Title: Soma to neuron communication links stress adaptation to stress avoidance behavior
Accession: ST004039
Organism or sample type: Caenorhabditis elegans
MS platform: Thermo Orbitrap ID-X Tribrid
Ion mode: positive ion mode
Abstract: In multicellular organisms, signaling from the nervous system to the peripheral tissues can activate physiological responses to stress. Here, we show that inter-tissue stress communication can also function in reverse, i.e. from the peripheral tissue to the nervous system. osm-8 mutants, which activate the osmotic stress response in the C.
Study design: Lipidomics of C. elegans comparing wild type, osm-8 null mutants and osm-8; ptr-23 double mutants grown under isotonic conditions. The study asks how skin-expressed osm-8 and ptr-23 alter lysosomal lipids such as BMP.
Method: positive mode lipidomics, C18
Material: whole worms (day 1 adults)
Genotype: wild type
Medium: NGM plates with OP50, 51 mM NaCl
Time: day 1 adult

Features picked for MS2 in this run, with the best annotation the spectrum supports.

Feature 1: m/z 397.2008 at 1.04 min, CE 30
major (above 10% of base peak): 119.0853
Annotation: The ion is C24H29O5+.
Peak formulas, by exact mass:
  119.0853 C9H11+
Structure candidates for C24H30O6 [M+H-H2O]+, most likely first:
  Dimethyldibenzylidene sorbitol, Cc1ccc(C2OC3COC(c4ccc(C)c(C)c4)OC3C(C(O)CO)O2)cc1C: 21%
  Cc1ccc(C)c(C2OC3COC(c4cc(C)ccc4C)OC3C(C(O)CO)O2)c1: 7%
  something else: 72%

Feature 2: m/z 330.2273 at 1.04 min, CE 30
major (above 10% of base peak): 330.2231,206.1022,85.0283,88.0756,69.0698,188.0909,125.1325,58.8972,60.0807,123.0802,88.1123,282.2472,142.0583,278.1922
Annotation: Level 3: CAR 10:1;O | C17H31NO5 | [M+H]+.
Peak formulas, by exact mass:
  330.2231 C17H32NO5+ precursor
  206.1022 C8H16NO5+
  188.0909 C8H14NO4+
  125.1325 C9H17+
  123.0802 C8H11O+
  88.1123 C5H14N+
  88.0756 C4H10NO+
  85.0283 C4H5O2+
  69.0698 C5H9+
  60.0807 C3H10N+

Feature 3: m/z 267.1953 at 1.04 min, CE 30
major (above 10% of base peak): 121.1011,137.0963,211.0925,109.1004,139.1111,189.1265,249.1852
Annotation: The ion is C16H27O3+.
Peak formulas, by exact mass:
  249.1852 C16H25O2+ (loss of H2O)
  189.1265 C13H17O+ (loss of C3H10O2)
  139.1111 C9H15O+
  137.0963 C9H13O+
  121.1011 C9H13+
  109.1004 C8H13+

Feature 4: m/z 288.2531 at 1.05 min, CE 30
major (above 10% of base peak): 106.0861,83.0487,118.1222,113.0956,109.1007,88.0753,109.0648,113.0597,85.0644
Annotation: The ion is C16H34NO3+.
Peak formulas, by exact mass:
  118.1222 C6H16NO+
  113.0956 C7H13O+
  113.0597 C6H9O2+
  109.1007 C8H13+
  109.0648 C7H9O+
  106.0861 C4H12NO2+
  88.0753 C4H10NO+
  85.0644 C5H9O+
  83.0487 C5H7O+

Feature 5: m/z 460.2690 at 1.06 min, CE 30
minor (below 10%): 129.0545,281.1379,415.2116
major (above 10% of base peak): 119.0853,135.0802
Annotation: Precursor ion composition C26H38NO6+; no structure assigned.
Peak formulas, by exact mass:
  415.2116 C24H31O6+ (loss of C2H7N)
  281.1379 C15H21O5+
  135.0802 C9H11O+
  129.0545 C6H9O3+
  119.0853 C9H11+

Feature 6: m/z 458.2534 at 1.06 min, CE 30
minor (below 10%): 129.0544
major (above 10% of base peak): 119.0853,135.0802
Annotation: Level 4: C26H36NO6+.
Peak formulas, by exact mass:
  135.0802 C9H11O+
  129.0544 C6H9O3+
  119.0853 C9H11+

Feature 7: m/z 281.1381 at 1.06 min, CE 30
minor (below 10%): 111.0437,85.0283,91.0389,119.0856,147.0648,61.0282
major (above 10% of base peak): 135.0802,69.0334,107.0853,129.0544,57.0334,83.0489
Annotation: The ion is C15H21O5+.
Peak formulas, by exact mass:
  147.0648 C6H11O4+
  135.0802 C9H11O+
  129.0544 C6H9O3+
  119.0856 C9H11+
  111.0437 C6H7O2+
  107.0853 C8H11+
  91.0389 C3H7O3+
  85.0283 C4H5O2+
  83.0489 C5H7O+
  69.0334 C4H5O+
  61.0282 C2H5O2+
  57.0334 C3H5O+
Structure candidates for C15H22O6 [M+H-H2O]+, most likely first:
  Cc1ccc(C2OC(CO)C(O)C(C(O)CO)O2)cc1C: 27%
  Cc1ccc(C2OCC(O)C(C(O)C(O)CO)O2)cc1C: 9%
  Cc1ccc(C2OCC(O)C(C(O)C(O)CO)O2)c(C)c1: 7%
  something else: 57%

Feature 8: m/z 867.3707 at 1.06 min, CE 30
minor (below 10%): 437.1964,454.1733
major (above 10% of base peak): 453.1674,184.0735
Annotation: No confident match or formula.

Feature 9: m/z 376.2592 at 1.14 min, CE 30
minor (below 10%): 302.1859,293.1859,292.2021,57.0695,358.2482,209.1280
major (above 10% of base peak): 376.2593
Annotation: The ion is C21H34N3O3+. Likely class: Benzene and substituted derivatives.
Peak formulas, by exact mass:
  376.2593 C21H34N3O3+ precursor
  358.2482 C21H32N3O2+ (loss of H2O)
  302.1859 C17H24N3O2+ (loss of C4H10O)
  293.1859 C16H25N2O3+ (loss of C5H9N)
  292.2021 C16H26N3O2+ (loss of C5H8O)
  209.1280 C11H17N2O2+
  57.0695 C4H9+

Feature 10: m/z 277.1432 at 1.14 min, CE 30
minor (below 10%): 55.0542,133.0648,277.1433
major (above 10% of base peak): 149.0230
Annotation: The ion is C16H21O4+.
Peak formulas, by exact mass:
  277.1433 C16H21O4+ precursor
  149.0230 C8H5O3+
  133.0648 C9H9O+
  55.0542 C4H7+

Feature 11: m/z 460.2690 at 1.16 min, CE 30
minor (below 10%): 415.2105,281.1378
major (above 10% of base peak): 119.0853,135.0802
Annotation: Level 4: C26H38NO6+.
Peak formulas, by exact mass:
  415.2105 C24H31O6+ (loss of C2H7N)
  281.1378 C15H21O5+
  135.0802 C9H11O+
  119.0853 C9H11+

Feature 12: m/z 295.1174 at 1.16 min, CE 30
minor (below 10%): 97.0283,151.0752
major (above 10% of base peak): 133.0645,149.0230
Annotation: The ion is C15H19O6+.
Peak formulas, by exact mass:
  151.0752 C9H11O2+
  149.0230 C8H5O3+
  133.0645 C9H9O+
  97.0283 C5H5O2+

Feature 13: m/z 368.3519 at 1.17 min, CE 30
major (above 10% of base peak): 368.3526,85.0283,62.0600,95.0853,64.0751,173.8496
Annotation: NAE 21:1, C23H45NO2, [M+H]+; N-acylethanolamine by its class-specific fragments.
Peak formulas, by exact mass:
  368.3526 C23H46NO2+ precursor
  95.0853 C7H11+
  85.0283 C4H5O2+
  62.0600 C2H8NO+

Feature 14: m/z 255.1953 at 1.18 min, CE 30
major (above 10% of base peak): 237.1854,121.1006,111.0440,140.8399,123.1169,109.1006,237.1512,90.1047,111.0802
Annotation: The ion is C15H27O3+.
Peak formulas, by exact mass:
  237.1854 C15H25O2+ (loss of H2O)
  123.1169 C9H15+
  121.1006 C9H13+
  111.0802 C7H11O+
  111.0440 C6H7O2+
  109.1006 C8H13+

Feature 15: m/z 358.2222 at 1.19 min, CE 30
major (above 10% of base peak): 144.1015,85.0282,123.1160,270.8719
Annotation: The ion is C18H32NO6+. Likely class: Fatty Acyls.
Peak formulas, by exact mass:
  144.1015 C7H14NO2+
  123.1160 C9H15+
  85.0282 C4H5O2+

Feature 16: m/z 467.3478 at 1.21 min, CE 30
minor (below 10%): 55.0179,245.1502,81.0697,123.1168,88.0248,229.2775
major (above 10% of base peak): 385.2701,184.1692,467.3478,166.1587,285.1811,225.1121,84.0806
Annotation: Precursor ion composition C26H47N2O5+; no structure assigned.
Peak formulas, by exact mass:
  467.3478 C26H47N2O5+ precursor
  385.2701 C20H37N2O5+ (loss of C6H10)
  285.1811 C14H25N2O4+
  225.1121 C12H17O4+
  184.1692 C11H22NO+
  166.1587 C11H20N+
  123.1168 C9H15+
  84.0806 C5H10N+
  81.0697 C6H9+
  55.0179 C3H3O+

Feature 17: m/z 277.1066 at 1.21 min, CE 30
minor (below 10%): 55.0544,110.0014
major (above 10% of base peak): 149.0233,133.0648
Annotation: The ion is C15H17O5+. Likely class: Benzene and substituted derivatives.
Peak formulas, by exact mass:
  149.0233 C8H5O3+
  133.0648 C9H9O+
  55.0544 C4H7+

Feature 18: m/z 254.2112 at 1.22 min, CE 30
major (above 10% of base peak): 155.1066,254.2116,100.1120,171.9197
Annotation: The ion is C15H28NO2+.
Peak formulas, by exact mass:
  254.2116 C15H28NO2+ precursor
  155.1066 C9H15O2+ (loss of C6H13N)
  100.1120 C6H14N+

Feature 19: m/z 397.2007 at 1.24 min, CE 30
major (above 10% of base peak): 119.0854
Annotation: The ion is C24H29O5+.
Peak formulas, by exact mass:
  119.0854 C9H11+

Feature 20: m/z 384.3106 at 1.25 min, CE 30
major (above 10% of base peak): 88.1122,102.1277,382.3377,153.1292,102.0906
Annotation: The ion is C22H42NO4+.
Peak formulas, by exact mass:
  102.1277 C6H16N+
  102.0906 C5H12NO+
  88.1122 C5H14N+

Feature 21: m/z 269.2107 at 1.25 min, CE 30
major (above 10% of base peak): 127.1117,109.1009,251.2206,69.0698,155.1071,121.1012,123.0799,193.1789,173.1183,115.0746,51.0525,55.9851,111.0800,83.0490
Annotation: The ion is C16H29O3+.
Peak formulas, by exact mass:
  155.1071 C9H15O2+
  127.1117 C8H15O+
  123.0799 C8H11O+
  121.1012 C9H13+
  115.0746 C6H11O2+
  111.0800 C7H11O+
  109.1009 C8H13+
  83.0490 C5H7O+
  69.0698 C5H9+

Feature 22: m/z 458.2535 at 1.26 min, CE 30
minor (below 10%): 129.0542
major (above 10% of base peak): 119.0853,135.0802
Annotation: Level 4: C26H36NO6+.
Peak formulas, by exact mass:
  135.0802 C9H11O+
  129.0542 C6H9O3+
  119.0853 C9H11+

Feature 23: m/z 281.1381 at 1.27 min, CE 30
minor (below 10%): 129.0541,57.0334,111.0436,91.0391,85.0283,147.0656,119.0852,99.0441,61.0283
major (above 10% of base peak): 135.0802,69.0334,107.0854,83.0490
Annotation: The ion is C15H21O5+.
Peak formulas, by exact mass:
  147.0656 C6H11O4+
  135.0802 C9H11O+
  129.0541 C6H9O3+
  119.0852 C9H11+
  111.0436 C6H7O2+
  107.0854 C8H11+
  99.0441 C5H7O2+
  91.0391 C3H7O3+
  85.0283 C4H5O2+
  83.0490 C5H7O+
  69.0334 C4H5O+
  61.0283 C2H5O2+
  57.0334 C3H5O+
Structure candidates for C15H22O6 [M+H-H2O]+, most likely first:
  Cc1ccc(C2OC(CO)C(O)C(C(O)CO)O2)cc1C: 27%
  Cc1ccc(C2OCC(O)C(C(O)C(O)CO)O2)cc1C: 9%
  Cc1ccc(C2OCC(O)C(C(O)C(O)CO)O2)c(C)c1: 7%
  something else: 57%

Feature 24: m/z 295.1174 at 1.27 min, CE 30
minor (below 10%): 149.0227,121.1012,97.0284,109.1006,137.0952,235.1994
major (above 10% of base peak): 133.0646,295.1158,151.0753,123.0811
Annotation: The ion is C15H19O6+.
Peak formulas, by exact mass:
  295.1158 C15H19O6+ precursor
  151.0753 C9H11O2+
  149.0227 C8H5O3+
  137.0952 C9H13O+
  133.0646 C9H9O+
  123.0811 C8H11O+
  121.1012 C9H13+
  109.1006 C8H13+
  97.0284 C5H5O2+

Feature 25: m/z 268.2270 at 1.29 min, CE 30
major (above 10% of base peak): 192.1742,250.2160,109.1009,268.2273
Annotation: The ion is C16H30NO2+.
Peak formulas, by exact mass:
  268.2273 C16H30NO2+ precursor
  250.2160 C16H28NO+ (loss of H2O)
  192.1742 C13H22N+ (loss of C3H8O2)
  109.1009 C8H13+

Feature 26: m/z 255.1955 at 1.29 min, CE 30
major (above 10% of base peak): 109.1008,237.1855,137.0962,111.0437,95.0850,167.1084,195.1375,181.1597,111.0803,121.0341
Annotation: Ion C15H27O3+, likely [M+H]+ of C15H26O3; structure open.
Peak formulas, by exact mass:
  195.1375 C12H19O2+ (loss of C3H8O)
  137.0962 C9H13O+
  111.0803 C7H11O+
  111.0437 C6H7O2+
  109.1008 C8H13+
  95.0850 C7H11+
Structure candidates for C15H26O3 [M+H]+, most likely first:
  5-hexyl-2-hydroxy-2-pentyluran-3-one, CCCCCCC1=CC(=O)C(O)(CCCCC)O1: 4%
  5-hydroxy-3,4-dimethyl-5-nonylfuran-2-one, CCCCCCCCCC1(O)OC(=O)C(C)=C1C: 3%
  CCCCCC1OC(=O)C(C)C2CCC(O2)C1C (in silico): 3%
  something else: 90%

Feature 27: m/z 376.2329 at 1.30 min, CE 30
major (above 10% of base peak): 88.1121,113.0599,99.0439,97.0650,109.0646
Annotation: Tentative composition C18H34NO7+.
Peak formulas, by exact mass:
  113.0599 C6H9O2+
  109.0646 C7H9O+
  99.0439 C5H7O2+
  97.0650 C6H9O+
  88.1121 C5H14N+

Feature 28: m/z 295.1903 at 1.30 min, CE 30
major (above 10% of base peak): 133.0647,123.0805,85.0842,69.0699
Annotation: The ion is C17H27O4+.
Peak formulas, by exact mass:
  133.0647 C9H9O+
  123.0805 C8H11O+
  69.0699 C5H9+

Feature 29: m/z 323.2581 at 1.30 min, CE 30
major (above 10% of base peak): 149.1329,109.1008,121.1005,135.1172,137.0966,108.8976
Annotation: The ion is C20H35O3+.
Peak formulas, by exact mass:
  149.1329 C11H17+
  137.0966 C9H13O+
  135.1172 C10H15+
  121.1005 C9H13+
  109.1008 C8H13+

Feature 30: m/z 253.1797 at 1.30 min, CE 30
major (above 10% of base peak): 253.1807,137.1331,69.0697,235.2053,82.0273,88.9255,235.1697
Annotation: The ion is C15H25O3+.
Peak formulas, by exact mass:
  253.1807 C15H25O3+ precursor
  235.1697 C15H23O2+ (loss of H2O)
  137.1331 C10H17+
  69.0697 C5H9+

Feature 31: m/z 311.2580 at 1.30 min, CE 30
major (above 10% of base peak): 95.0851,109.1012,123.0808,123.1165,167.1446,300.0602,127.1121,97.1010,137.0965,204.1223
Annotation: The ion is C19H35O3+.
Peak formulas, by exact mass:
  137.0965 C9H13O+
  127.1121 C8H15O+
  123.1165 C9H15+
  123.0808 C8H11O+
  109.1012 C8H13+
  97.1010 C7H13+
  95.0851 C7H11+
Structure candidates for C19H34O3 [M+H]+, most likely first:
  CCC(C)CC(C)CC(C)CC(C)C1=C(C)C(=O)C(C)(O)O1: 17%
  something else: 83%

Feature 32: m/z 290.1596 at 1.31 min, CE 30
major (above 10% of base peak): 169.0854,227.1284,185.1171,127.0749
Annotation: Ion C13H24NO6+, likely [M+NH4]+ of C13H20O6; structure open.
Peak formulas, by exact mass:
  185.1171 C10H17O3+
  169.0854 C9H13O3+
  127.0749 C7H11O2+

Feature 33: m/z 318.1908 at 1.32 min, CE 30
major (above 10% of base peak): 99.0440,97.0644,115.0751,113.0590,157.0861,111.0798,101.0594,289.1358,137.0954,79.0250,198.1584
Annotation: Tentative composition C15H28NO6+.
Peak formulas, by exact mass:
  157.0861 C8H13O3+
  137.0954 C9H13O+
  115.0751 C6H11O2+
  113.0590 C6H9O2+
  111.0798 C7H11O+
  101.0594 C5H9O2+
  99.0440 C5H7O2+
  97.0644 C6H9O+
